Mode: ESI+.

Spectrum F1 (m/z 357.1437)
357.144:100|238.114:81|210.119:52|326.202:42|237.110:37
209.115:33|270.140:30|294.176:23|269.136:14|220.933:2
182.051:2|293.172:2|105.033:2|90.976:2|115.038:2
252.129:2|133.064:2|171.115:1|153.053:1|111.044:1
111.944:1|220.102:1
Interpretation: Not annotated. It comes off at 4.9 min.

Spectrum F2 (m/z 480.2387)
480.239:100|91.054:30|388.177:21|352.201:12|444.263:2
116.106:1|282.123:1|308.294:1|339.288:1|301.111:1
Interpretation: No annotation. It comes off at 5.0 min.

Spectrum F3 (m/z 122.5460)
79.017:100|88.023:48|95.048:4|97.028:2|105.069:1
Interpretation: No confident match or formula. It comes off at 5.0 min.

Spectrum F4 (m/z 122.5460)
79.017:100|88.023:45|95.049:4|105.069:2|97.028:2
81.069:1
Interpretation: No confident match or formula. It comes off at 5.2 min.

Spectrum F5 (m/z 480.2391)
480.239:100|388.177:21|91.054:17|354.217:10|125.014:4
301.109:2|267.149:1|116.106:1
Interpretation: No confident match or formula. It comes off at 5.4 min.

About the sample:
Species: Homo sapiens
MS platform: Q Exactive
Clinical group: no disease reported
Extract: methanol-water (1:1)
Method: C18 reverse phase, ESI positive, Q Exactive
Material: tooth powder
Project: phase2 1000 teeth
Accession: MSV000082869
